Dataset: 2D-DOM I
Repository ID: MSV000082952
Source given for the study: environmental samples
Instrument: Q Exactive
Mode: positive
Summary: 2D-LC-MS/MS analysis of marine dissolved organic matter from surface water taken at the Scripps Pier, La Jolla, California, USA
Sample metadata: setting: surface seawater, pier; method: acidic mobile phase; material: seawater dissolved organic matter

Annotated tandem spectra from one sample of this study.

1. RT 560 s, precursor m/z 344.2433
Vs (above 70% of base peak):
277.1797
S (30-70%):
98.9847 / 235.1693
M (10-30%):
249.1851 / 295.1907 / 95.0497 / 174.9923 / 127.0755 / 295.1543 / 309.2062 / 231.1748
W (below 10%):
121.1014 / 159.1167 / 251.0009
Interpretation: Likely formula C18H30O5 ([M+NH4]+, ion C18H34NO5+). (p = 0.96).
Peak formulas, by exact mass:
309.2062 = C18H29O4+ loss of H2O + NH3
295.1907 = C17H27O4+ loss of CH7NO
277.1797 = C17H25O3+ loss of CH9NO2
249.1851 = C16H25O2+ loss of C2H9NO3
235.1693 = C15H23O2+ loss of C3H11NO3
231.1748 = C16H23O+ loss of C2H11NO4
159.1167 = C12H15+ loss of C6H19NO5
127.0755 = C7H11O2+
121.1014 = C9H13+
95.0497 = C6H7O+

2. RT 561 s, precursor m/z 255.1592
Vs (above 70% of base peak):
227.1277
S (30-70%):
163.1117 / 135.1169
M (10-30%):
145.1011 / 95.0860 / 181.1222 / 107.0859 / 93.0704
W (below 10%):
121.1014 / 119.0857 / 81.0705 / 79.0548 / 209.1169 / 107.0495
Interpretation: Likely formula C14H22O4 ([M+H]+, ion C14H23O4+). (p = 1.00).
Peak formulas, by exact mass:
227.1277 = C12H19O4+ loss of C2H4
209.1169 = C12H17O3+ loss of C2H6O
181.1222 = C11H17O2+ loss of C3H6O2
163.1117 = C11H15O+ loss of C3H8O3
145.1011 = C11H13+ loss of C3H10O4
135.1169 = C10H15+ loss of C4H8O4
121.1014 = C9H13+ loss of C5H10O4
119.0857 = C9H11+ loss of C5H12O4
107.0859 = C8H11+ loss of C6H12O4
107.0495 = C7H7O+ loss of C7H16O3
95.0860 = C7H11+ loss of C7H12O4
93.0704 = C7H9+ loss of C7H14O4
81.0705 = C6H9+ loss of C8H14O4
79.0548 = C6H7+ loss of C8H16O4

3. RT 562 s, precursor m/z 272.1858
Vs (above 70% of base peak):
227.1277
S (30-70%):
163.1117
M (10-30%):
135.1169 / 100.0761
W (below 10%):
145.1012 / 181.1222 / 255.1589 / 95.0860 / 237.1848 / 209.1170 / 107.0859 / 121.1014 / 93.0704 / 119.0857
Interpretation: The ion is C14H26NO4+. (p = 1.00).
Peak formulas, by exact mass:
255.1589 = C14H23O4+ loss of NH3
227.1277 = C12H19O4+ loss of C2H7N
209.1170 = C12H17O3+ loss of C2H9NO
181.1222 = C11H17O2+ loss of C3H9NO2
163.1117 = C11H15O+ loss of C3H11NO3
145.1012 = C11H13+ loss of C3H13NO4
135.1169 = C10H15+ loss of C4H11NO4
121.1014 = C9H13+ loss of C5H13NO4
107.0859 = C8H11+ loss of C6H15NO4
95.0860 = C7H11+ loss of C7H15NO4
93.0704 = C7H9+ loss of C7H17NO4

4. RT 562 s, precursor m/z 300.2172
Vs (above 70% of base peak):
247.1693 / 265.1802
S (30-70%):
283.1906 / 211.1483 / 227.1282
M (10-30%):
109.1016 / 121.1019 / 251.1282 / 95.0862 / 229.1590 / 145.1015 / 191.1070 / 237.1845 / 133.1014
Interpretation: Likely formula C16H26O4 ([M+NH4]+, ion C16H30NO4+). (p = 0.84).
Peak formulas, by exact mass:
283.1906 = C16H27O4+ loss of NH3
265.1802 = C16H25O3+ loss of H2O + NH3
247.1693 = C16H23O2+ loss of 2 H2O + NH3
229.1590 = C16H21O+ loss of H9NO3
227.1282 = C12H19O4+ loss of C4H11N
211.1483 = C16H19+ loss of H11NO4
145.1015 = C11H13+ loss of C5H17NO4
133.1014 = C10H13+ loss of C6H17NO4
121.1019 = C9H13+ loss of C7H17NO4
109.1016 = C8H13+ loss of C8H17NO4
95.0862 = C7H11+

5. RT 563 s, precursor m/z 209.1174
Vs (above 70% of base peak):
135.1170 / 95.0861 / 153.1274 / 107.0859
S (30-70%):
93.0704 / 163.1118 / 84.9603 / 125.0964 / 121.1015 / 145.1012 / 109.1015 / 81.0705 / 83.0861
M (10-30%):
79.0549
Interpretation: The ion is C12H17O3+. (p = 0.99).
Peak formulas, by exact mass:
163.1118 = C11H15O+ loss of CH2O2
153.1274 = C10H17O+ loss of C2O2
145.1012 = C11H13+ loss of CH2O2 + H2O
135.1170 = C10H15+ loss of C2H2O3
125.0964 = C8H13O+ loss of C4H4O2
121.1015 = C9H13+ loss of C3H4O3
109.1015 = C8H13+ loss of C4H4O3
107.0859 = C8H11+ loss of C4H6O3
95.0861 = C7H11+ loss of C5H6O3
93.0704 = C7H9+ loss of C5H8O3
83.0861 = C6H11+ loss of C6H6O3
81.0705 = C6H9+ loss of C6H8O3
79.0549 = C6H7+ loss of C6H10O3

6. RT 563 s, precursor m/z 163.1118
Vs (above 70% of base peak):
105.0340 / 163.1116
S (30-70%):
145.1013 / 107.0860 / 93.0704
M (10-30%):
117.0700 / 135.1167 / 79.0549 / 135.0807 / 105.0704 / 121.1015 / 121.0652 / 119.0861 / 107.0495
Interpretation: The ion is C11H15O+. (p = 1.00) May be an in-source fragment of 2.
Peak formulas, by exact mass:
163.1116 = C11H15O+ (precursor)
145.1013 = C11H13+ loss of H2O
135.1167 = C10H15+ loss of CO
135.0807 = C9H11O+ loss of C2H4
121.1015 = C9H13+ loss of C2H2O
121.0652 = C8H9O+ loss of C3H6
119.0861 = C9H11+ loss of C2H4O
117.0700 = C9H9+ loss of C2H6O
107.0860 = C8H11+ loss of C3H4O
107.0495 = C7H7O+ loss of C4H8
105.0704 = C8H9+ loss of C3H6O
105.0340 = C7H5O+ loss of C4H10
93.0704 = C7H9+ loss of C4H6O
79.0549 = C6H7+ loss of C5H8O

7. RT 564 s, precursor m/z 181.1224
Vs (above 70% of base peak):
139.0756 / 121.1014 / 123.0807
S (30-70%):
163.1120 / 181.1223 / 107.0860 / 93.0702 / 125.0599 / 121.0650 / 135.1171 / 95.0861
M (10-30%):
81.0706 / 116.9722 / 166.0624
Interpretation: The ion is C11H17O2+. (p = 1.00).
Peak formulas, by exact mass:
181.1223 = C11H17O2+ (precursor)
163.1120 = C11H15O+ loss of H2O
139.0756 = C8H11O2+ loss of C3H6
135.1171 = C10H15+ loss of CH2O2
125.0599 = C7H9O2+ loss of C4H8
123.0807 = C8H11O+ loss of C3H6O
121.1014 = C9H13+ loss of C2H4O2
121.0650 = C8H9O+ loss of C3H8O
107.0860 = C8H11+ loss of C3H6O2
95.0861 = C7H11+ loss of C4H6O2
93.0702 = C7H9+ loss of C4H8O2
81.0706 = C6H9+ loss of C5H8O2

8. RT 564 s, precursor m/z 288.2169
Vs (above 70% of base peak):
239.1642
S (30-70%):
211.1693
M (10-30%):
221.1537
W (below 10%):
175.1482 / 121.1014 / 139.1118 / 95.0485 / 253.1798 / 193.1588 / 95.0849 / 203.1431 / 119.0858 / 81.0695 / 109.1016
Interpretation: Likely formula C15H26O4 ([M+NH4]+, ion C15H30NO4+). (p = 0.99).
Peak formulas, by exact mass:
253.1798 = C15H25O3+ loss of H2O + NH3
239.1642 = C14H23O3+ loss of CH7NO
221.1537 = C14H21O2+ loss of CH9NO2
211.1693 = C13H23O2+ loss of C2H7NO2
175.1482 = C13H19+ loss of C2H11NO4
139.1118 = C9H15O+ loss of C6H15NO3
121.1014 = C9H13+ loss of C6H17NO4
95.0485 = C6H7O+ loss of C9H23NO3

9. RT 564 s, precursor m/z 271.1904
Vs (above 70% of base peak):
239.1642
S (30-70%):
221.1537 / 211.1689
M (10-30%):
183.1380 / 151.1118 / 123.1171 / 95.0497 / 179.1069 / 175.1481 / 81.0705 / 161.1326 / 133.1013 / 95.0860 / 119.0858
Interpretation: Likely formula C15H26O4 ([M+H]+, ion C15H27O4+). (p = 0.96).
Peak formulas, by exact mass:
239.1642 = C14H23O3+ loss of CH4O
221.1537 = C14H21O2+ loss of CH6O2
211.1689 = C13H23O2+ loss of C2H4O2
183.1380 = C11H19O2+ loss of C4H8O2
175.1481 = C13H19+ loss of C2H8O4
161.1326 = C12H17+ loss of C3H10O4
151.1118 = C10H15O+ loss of C5H12O3
133.1013 = C10H13+ loss of C5H14O4
123.1171 = C9H15+ loss of C6H12O4
119.0858 = C9H11+ loss of C6H16O4
95.0860 = C7H11+ loss of C8H16O4
95.0497 = C6H7O+ loss of C9H20O3
81.0705 = C6H9+ loss of C9H18O4

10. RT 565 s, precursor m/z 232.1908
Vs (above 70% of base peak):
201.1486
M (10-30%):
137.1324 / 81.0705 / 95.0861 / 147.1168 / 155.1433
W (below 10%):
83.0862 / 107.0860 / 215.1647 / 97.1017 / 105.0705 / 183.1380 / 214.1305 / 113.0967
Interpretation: The ion is C12H26NO3+. (p = 1.00).
Peak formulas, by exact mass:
215.1647 = C12H23O3+ loss of NH3
201.1486 = C11H21O3+ loss of CH5N
183.1380 = C11H19O2+ loss of CH7NO
155.1433 = C10H19O+ loss of C2H7NO2
147.1168 = C11H15+ loss of CH11NO3
137.1324 = C10H17+ loss of C2H9NO3
113.0967 = C7H13O+ loss of C5H13NO2
107.0860 = C8H11+ loss of C4H15NO3
105.0705 = C8H9+ loss of C4H17NO3
97.1017 = C7H13+ loss of C5H13NO3
95.0861 = C7H11+ loss of C5H15NO3
83.0862 = C6H11+ loss of C6H15NO3
81.0705 = C6H9+ loss of C6H17NO3

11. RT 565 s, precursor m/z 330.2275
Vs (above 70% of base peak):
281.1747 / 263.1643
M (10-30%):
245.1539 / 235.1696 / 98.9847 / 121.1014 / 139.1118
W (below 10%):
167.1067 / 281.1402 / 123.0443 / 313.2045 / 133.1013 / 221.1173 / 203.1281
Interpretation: Likely formula C17H28O5 ([M+NH4]+, ion C17H32NO5+). (p = 0.97).
Peak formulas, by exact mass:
281.1747 = C16H25O4+ loss of CH7NO
263.1643 = C16H23O3+ loss of CH9NO2
245.1539 = C16H21O2+ loss of CH11NO3
235.1696 = C15H23O2+ loss of C2H9NO3
203.1281 = C10H19O4+ loss of C7H13NO
167.1067 = C10H15O2+ loss of C7H17NO3
139.1118 = C9H15O+ loss of C8H17NO4
133.1013 = C10H13+ loss of C7H19NO5
123.0443 = C7H7O2+
121.1014 = C9H13+

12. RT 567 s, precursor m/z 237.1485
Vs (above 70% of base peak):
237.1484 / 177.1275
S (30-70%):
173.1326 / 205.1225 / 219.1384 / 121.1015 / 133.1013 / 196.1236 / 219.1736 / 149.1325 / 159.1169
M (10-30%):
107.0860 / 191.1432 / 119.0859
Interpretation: The ion is C14H21O3+. Possibly formed in the source. (p = 1.00).
Peak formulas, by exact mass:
237.1484 = C14H21O3+ (precursor)
219.1384 = C14H19O2+ loss of H2O
205.1225 = C13H17O2+ loss of CH4O
191.1432 = C13H19O+ loss of CH2O2
177.1275 = C12H17O+ loss of C2H4O2
173.1326 = C13H17+ loss of CH2O2 + H2O
159.1169 = C12H15+ loss of C2H6O3
149.1325 = C11H17+ loss of C3H4O3
133.1013 = C10H13+ loss of C4H8O3
121.1015 = C9H13+ loss of C5H8O3
119.0859 = C9H11+ loss of C5H10O3
107.0860 = C8H11+ loss of C6H10O3

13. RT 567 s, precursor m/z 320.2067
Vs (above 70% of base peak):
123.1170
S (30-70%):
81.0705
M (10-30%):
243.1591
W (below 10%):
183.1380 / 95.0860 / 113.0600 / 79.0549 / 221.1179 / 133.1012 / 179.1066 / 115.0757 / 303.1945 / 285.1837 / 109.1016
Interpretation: The ion is C15H30NO6+. (p = 1.00).
Peak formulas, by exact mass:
243.1591 = C13H23O4+ loss of C2H7NO2
183.1380 = C11H19O2+ loss of C4H11NO4
123.1170 = C9H15+ loss of C6H15NO6
81.0705 = C6H9+

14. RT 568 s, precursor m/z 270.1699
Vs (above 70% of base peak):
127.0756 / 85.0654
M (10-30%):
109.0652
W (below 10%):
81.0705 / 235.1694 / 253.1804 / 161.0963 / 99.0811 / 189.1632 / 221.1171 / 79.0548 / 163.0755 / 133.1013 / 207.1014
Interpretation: Formula only (level 4): ion C14H24NO4+; adduct uncertain.
Peak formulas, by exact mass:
127.0756 = C7H11O2+ loss of C7H13NO2
109.0652 = C7H9O+ loss of C7H15NO3
85.0654 = C5H9O+ loss of C9H15NO3
81.0705 = C6H9+ loss of C8H15NO4

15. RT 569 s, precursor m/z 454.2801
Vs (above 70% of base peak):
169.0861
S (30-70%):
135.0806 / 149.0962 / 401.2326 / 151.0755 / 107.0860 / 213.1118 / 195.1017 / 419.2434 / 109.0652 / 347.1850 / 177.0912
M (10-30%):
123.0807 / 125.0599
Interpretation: Likely formula C24H36O7 ([M+NH4]+, ion C24H40NO7+). (p = 0.99).
Peak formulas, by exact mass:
419.2434 = C24H35O6+ loss of H2O + NH3
401.2326 = C24H33O5+ loss of 2 H2O + NH3
213.1118 = C11H17O4+
195.1017 = C11H15O3+
177.0912 = C11H13O2+
169.0861 = C9H13O3+
151.0755 = C9H11O2+
149.0962 = C10H13O+
135.0806 = C9H11O+
125.0599 = C7H9O2+
123.0807 = C8H11O+
109.0652 = C7H9O+
107.0860 = C8H11+

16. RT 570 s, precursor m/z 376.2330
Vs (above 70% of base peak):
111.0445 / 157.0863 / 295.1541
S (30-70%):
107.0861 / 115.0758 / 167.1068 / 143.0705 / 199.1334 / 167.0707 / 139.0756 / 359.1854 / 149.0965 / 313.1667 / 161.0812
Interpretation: Likely formula C18H30O7 ([M+NH4]+, ion C18H34NO7+). (p = 0.92).
Peak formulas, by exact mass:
295.1541 = C16H23O5+ loss of C2H11NO2
199.1334 = C11H19O3+ loss of C7H15NO4
167.1068 = C10H15O2+
167.0707 = C9H11O3+
161.0812 = C7H13O4+
157.0863 = C8H13O3+
149.0965 = C10H13O+
143.0705 = C7H11O3+
139.0756 = C8H11O2+
115.0758 = C6H11O2+
111.0445 = C6H7O2+
107.0861 = C8H11+

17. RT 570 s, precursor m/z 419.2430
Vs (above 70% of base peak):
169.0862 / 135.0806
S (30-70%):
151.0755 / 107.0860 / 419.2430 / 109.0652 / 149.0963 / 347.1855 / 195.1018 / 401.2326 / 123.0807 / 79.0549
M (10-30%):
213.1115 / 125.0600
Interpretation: The ion is C24H35O6+. (p = 1.00).
Peak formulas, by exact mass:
419.2430 = C24H35O6+ (precursor)
401.2326 = C24H33O5+ loss of H2O
347.1855 = C20H27O5+ loss of C4H8O
195.1018 = C11H15O3+
169.0862 = C9H13O3+
151.0755 = C9H11O2+
149.0963 = C10H13O+
135.0806 = C9H11O+
125.0600 = C7H9O2+
123.0807 = C8H11O+
109.0652 = C7H9O+
107.0860 = C8H11+
79.0549 = C6H7+

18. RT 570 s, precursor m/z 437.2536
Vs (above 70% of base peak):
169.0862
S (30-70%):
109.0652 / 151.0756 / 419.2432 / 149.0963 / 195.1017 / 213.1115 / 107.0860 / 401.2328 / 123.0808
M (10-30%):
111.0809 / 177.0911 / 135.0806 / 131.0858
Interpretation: The ion is C24H37O7+. (p = 1.00).
Peak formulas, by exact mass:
419.2432 = C24H35O6+ loss of H2O
401.2328 = C24H33O5+ loss of 2 H2O
195.1017 = C11H15O3+
177.0911 = C11H13O2+
169.0862 = C9H13O3+
151.0756 = C9H11O2+
149.0963 = C10H13O+
135.0806 = C9H11O+
131.0858 = C10H11+
123.0808 = C8H11O+
111.0809 = C7H11O+
109.0652 = C7H9O+
107.0860 = C8H11+

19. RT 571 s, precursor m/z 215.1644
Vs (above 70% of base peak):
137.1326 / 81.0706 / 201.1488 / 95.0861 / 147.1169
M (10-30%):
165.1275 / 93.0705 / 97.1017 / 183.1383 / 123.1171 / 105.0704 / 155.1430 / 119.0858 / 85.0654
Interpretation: Likely formula C12H22O3 ([M+H]+, ion C12H23O3+). (p = 0.98).
Peak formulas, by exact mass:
201.1488 = C11H21O3+ loss of CH2
183.1383 = C11H19O2+ loss of CH4O
165.1275 = C11H17O+ loss of CH6O2
155.1430 = C10H19O+ loss of C2H4O2
147.1169 = C11H15+ loss of CH8O3
137.1326 = C10H17+ loss of C2H6O3
123.1171 = C9H15+ loss of C3H8O3
119.0858 = C9H11+ loss of C3H12O3
105.0704 = C8H9+ loss of C4H14O3
97.1017 = C7H13+ loss of C5H10O3
95.0861 = C7H11+ loss of C5H12O3
93.0705 = C7H9+ loss of C5H14O3
85.0654 = C5H9O+ loss of C7H14O2
81.0706 = C6H9+ loss of C6H14O3

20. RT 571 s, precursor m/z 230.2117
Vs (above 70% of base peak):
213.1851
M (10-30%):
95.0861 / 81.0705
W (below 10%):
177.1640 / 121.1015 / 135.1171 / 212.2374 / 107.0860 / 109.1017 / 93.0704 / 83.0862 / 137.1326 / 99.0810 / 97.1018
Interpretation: Likely formula C13H24O2 ([M+NH4]+, ion C13H28NO2+). (p = 0.96).
Peak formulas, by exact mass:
213.1851 = C13H25O2+ loss of NH3
177.1640 = C13H21+ loss of 2 H2O + NH3
135.1171 = C10H15+ loss of C3H13NO2
121.1015 = C9H13+ loss of C4H15NO2
109.1017 = C8H13+ loss of C5H15NO2
107.0860 = C8H11+ loss of C5H17NO2
95.0861 = C7H11+ loss of C6H17NO2
81.0705 = C6H9+ loss of C7H19NO2
Chance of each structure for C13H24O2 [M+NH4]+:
11-methyldodecane-2,10-dione, CC(=O)CCCCCCCC(=O)C(C)C 0.08
tridecane-2,12-dione, CC(=O)CCCCCCCCCC(C)=O 0.05
none of these 0.87

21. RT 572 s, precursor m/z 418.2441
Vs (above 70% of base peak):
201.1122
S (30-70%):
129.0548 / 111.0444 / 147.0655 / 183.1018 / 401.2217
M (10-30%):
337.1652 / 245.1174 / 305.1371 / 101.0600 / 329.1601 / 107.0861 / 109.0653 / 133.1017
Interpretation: The ion is C20H36NO8+. (p = 1.00).
Peak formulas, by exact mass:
337.1652 = C18H25O6+ loss of C2H11NO2
329.1601 = C16H25O7+ loss of C4H11NO
201.1122 = C10H17O4+
183.1018 = C10H15O3+
147.0655 = C6H11O4+
133.1017 = C10H13+
129.0548 = C6H9O3+
111.0444 = C6H7O2+
109.0653 = C7H9O+
107.0861 = C8H11+
101.0600 = C5H9O2+

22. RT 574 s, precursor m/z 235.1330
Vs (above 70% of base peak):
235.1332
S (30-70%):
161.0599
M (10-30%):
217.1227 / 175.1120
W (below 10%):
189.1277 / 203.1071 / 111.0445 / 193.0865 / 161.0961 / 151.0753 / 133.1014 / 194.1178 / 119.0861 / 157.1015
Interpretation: The ion is C14H19O3+. (p = 1.00).
Peak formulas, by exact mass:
235.1332 = C14H19O3+ (precursor)
217.1227 = C14H17O2+ loss of H2O
203.1071 = C13H15O2+ loss of CH4O
193.0865 = C11H13O3+ loss of C3H6
189.1277 = C13H17O+ loss of CH2O2
175.1120 = C12H15O+ loss of C2H4O2
161.0961 = C11H13O+ loss of C3H6O2
161.0599 = C10H9O2+ loss of C4H10O
157.1015 = C12H13+ loss of C2H6O3
151.0753 = C9H11O2+ loss of C5H8O
133.1014 = C10H13+ loss of C4H6O3
119.0861 = C9H11+ loss of C5H8O3
111.0445 = C6H7O2+ loss of C8H12O

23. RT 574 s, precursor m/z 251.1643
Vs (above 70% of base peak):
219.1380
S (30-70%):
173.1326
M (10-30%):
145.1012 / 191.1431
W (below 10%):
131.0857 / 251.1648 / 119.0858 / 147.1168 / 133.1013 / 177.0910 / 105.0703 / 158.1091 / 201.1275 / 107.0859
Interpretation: The ion is C15H23O3+. (p = 1.00).
Peak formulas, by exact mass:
251.1648 = C15H23O3+ (precursor)
219.1380 = C14H19O2+ loss of CH4O
191.1431 = C13H19O+ loss of C2H4O2
173.1326 = C13H17+ loss of C2H6O3
145.1012 = C11H13+ loss of C4H10O3
131.0857 = C10H11+ loss of C5H12O3

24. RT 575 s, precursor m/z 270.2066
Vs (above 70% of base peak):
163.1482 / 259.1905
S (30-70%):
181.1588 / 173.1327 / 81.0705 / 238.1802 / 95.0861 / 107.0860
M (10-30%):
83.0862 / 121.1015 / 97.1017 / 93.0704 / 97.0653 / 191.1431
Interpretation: The ion is C15H28NO3+. (p = 0.91).
Peak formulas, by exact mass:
238.1802 = C14H24NO2+ loss of CH4O
191.1431 = C13H19O+ loss of C2H9NO2
181.1588 = C12H21O+ loss of C3H7NO2
173.1327 = C13H17+ loss of C2H11NO3
163.1482 = C12H19+ loss of C3H9NO3
121.1015 = C9H13+ loss of C6H15NO3
107.0860 = C8H11+ loss of C7H17NO3
97.1017 = C7H13+ loss of C8H15NO3
97.0653 = C6H9O+ loss of C9H19NO2
95.0861 = C7H11+ loss of C8H17NO3
93.0704 = C7H9+ loss of C8H19NO3
83.0862 = C6H11+ loss of C9H17NO3
81.0705 = C6H9+ loss of C9H19NO3

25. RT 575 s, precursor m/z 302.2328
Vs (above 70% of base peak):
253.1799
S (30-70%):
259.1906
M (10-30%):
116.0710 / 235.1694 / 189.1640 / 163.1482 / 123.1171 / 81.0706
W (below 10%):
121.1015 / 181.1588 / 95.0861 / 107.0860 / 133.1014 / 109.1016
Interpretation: The ion is C16H32NO4+. (p = 1.00).
Peak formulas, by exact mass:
259.1906 = C14H27O4+ loss of C2H5N
253.1799 = C15H25O3+ loss of CH7NO
235.1694 = C15H23O2+ loss of CH9NO2
189.1640 = C14H21+ loss of C2H11NO4
181.1588 = C12H21O+ loss of C4H11NO3
163.1482 = C12H19+ loss of C4H13NO4
133.1014 = C10H13+ loss of C6H19NO4
123.1171 = C9H15+ loss of C7H17NO4
121.1015 = C9H13+ loss of C7H19NO4
109.1016 = C8H13+ loss of C8H19NO4
107.0860 = C8H11+ loss of C8H21NO4
95.0861 = C7H11+
81.0706 = C6H9+

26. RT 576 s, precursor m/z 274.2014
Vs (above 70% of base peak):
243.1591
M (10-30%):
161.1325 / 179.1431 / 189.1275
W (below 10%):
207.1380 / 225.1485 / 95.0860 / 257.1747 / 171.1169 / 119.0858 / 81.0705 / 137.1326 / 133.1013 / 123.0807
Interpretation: The ion is C14H28NO4+. (p = 1.00).
Peak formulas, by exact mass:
257.1747 = C14H25O4+ loss of NH3
243.1591 = C13H23O4+ loss of CH5N
225.1485 = C13H21O3+ loss of CH7NO
207.1380 = C13H19O2+ loss of CH9NO2
189.1275 = C13H17O+ loss of CH11NO3
179.1431 = C12H19O+ loss of C2H9NO3
171.1169 = C13H15+ loss of CH13NO4
161.1325 = C12H17+ loss of C2H11NO4
137.1326 = C10H17+ loss of C4H11NO4
133.1013 = C10H13+ loss of C4H15NO4
123.0807 = C8H11O+ loss of C6H17NO3
119.0858 = C9H11+ loss of C5H17NO4
95.0860 = C7H11+ loss of C7H17NO4
81.0705 = C6H9+ loss of C8H19NO4

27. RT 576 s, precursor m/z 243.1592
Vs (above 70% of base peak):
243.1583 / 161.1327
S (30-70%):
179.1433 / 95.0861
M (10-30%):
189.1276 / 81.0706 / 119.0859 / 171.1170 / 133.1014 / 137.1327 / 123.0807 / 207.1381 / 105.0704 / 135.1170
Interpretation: The ion is C13H23O4+. (p = 1.00).
Peak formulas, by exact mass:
243.1583 = C13H23O4+ (precursor)
207.1381 = C13H19O2+ loss of 2 H2O
189.1276 = C13H17O+ loss of 3 H2O
179.1433 = C12H19O+ loss of CH2O2 + H2O
171.1170 = C13H15+ loss of H8O4
161.1327 = C12H17+ loss of CH6O4
137.1327 = C10H17+ loss of C3H6O4
135.1170 = C10H15+ loss of C3H8O4
133.1014 = C10H13+ loss of C3H10O4
123.0807 = C8H11O+ loss of C5H12O3
119.0859 = C9H11+ loss of C4H12O4
105.0704 = C8H9+ loss of C5H14O4
95.0861 = C7H11+ loss of C6H12O4
81.0706 = C6H9+ loss of C7H14O4

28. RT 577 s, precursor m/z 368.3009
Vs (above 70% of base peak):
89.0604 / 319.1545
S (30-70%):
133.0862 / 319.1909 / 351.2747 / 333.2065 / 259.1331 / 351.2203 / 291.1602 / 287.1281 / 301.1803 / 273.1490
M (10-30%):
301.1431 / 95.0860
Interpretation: Likely formula C18H38O6 ([M+NH4]+, ion C18H42NO6+). (p = 0.96).
Peak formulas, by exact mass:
351.2747 = C18H39O6+ loss of NH3
133.0862 = C6H13O3+
95.0860 = C7H11+
89.0604 = C4H9O2+
Chance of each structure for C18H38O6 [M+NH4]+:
3,6,9,12,15-Pentaoxatricosan-1-ol, CCCCCCCCOCCOCCOCCOCCOCCO 0.16
none of these 0.84

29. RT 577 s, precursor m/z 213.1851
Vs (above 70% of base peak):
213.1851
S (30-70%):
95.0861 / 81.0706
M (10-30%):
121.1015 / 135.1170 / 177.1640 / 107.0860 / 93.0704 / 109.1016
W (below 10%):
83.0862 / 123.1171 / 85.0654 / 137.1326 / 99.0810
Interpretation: Likely formula C13H24O2 ([M+H]+, ion C13H25O2+). (p = 0.90).
Peak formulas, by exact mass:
213.1851 = C13H25O2+ (precursor)
177.1640 = C13H21+ loss of 2 H2O
137.1326 = C10H17+ loss of C3H8O2
135.1170 = C10H15+ loss of C3H10O2
123.1171 = C9H15+ loss of C4H10O2
109.1016 = C8H13+ loss of C5H12O2
107.0860 = C8H11+ loss of C5H14O2
99.0810 = C6H11O+ loss of C7H14O
95.0861 = C7H11+ loss of C6H14O2
93.0704 = C7H9+ loss of C6H16O2
85.0654 = C5H9O+ loss of C8H16O
83.0862 = C6H11+ loss of C7H14O2
81.0706 = C6H9+ loss of C7H16O2

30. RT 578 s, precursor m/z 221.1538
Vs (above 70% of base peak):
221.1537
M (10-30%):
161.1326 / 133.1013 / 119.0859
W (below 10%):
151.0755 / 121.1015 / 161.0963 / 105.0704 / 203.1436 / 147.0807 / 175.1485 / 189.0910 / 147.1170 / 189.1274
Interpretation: The ion is C14H21O2+. (p = 1.00).
Peak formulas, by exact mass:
221.1537 = C14H21O2+ (precursor)
203.1436 = C14H19O+ loss of H2O
189.1274 = C13H17O+ loss of CH4O
175.1485 = C13H19+ loss of CH2O2
161.1326 = C12H17+ loss of C2H4O2
161.0963 = C11H13O+ loss of C3H8O
151.0755 = C9H11O2+ loss of C5H10
147.1170 = C11H15+ loss of C3H6O2
147.0807 = C10H11O+ loss of C4H10O
133.1013 = C10H13+ loss of C4H8O2
121.1015 = C9H13+ loss of C5H8O2
119.0859 = C9H11+ loss of C5H10O2
105.0704 = C8H9+ loss of C6H12O2

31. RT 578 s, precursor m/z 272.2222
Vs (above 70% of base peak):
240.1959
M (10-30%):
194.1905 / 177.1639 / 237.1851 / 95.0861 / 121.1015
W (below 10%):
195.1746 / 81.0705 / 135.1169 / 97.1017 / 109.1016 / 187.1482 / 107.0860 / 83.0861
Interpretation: The ion is C15H30NO3+. (p = 1.00).
Peak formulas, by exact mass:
240.1959 = C14H26NO2+ loss of CH4O
237.1851 = C15H25O2+ loss of H2O + NH3
195.1746 = C13H23O+ loss of C2H7NO2
194.1905 = C13H24N+ loss of C2H6O3
187.1482 = C14H19+ loss of CH11NO3
177.1639 = C13H21+ loss of C2H9NO3
135.1169 = C10H15+ loss of C5H15NO3
121.1015 = C9H13+ loss of C6H17NO3
109.1016 = C8H13+ loss of C7H17NO3
107.0860 = C8H11+ loss of C7H19NO3
97.1017 = C7H13+ loss of C8H17NO3
95.0861 = C7H11+ loss of C8H19NO3
83.0861 = C6H11+ loss of C9H19NO3
81.0705 = C6H9+ loss of C9H21NO3

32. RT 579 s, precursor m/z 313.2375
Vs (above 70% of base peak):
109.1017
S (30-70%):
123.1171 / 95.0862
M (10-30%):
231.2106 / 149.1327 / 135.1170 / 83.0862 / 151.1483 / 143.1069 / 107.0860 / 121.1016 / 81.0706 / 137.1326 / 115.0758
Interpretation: The ion is C18H33O4+. (p = 1.00).
Peak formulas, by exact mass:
231.2106 = C17H27+ loss of CH6O4
151.1483 = C11H19+ loss of C7H14O4
149.1327 = C11H17+ loss of C7H16O4
143.1069 = C8H15O2+ loss of C10H18O2
137.1326 = C10H17+ loss of C8H16O4
135.1170 = C10H15+ loss of C8H18O4
123.1171 = C9H15+ loss of C9H18O4
121.1016 = C9H13+ loss of C9H20O4
115.0758 = C6H11O2+ loss of C12H22O2
109.1017 = C8H13+
107.0860 = C8H11+
95.0862 = C7H11+
83.0862 = C6H11+
81.0706 = C6H9+

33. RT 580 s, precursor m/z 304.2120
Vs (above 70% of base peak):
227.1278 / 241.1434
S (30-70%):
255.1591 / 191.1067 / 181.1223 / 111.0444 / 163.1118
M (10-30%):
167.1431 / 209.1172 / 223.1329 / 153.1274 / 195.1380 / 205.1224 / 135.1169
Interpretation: Likely formula C15H26O5 ([M+NH4]+, ion C15H30NO5+). (p = 0.90).
Peak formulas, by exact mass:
255.1591 = C14H23O4+ loss of CH7NO
241.1434 = C13H21O4+ loss of C2H9NO
227.1278 = C12H19O4+ loss of C3H11NO
223.1329 = C13H19O3+ loss of C2H11NO2
209.1172 = C12H17O3+ loss of C3H13NO2
205.1224 = C13H17O2+ loss of C2H13NO3
195.1380 = C12H19O2+ loss of C3H11NO3
191.1067 = C12H15O2+ loss of C3H15NO3
167.1431 = C11H19O+ loss of C4H11NO4
163.1118 = C11H15O+ loss of C4H15NO4
153.1274 = C10H17O+ loss of C5H13NO4
135.1169 = C10H15+ loss of C5H15NO5
111.0444 = C6H7O2+ loss of C9H23NO3
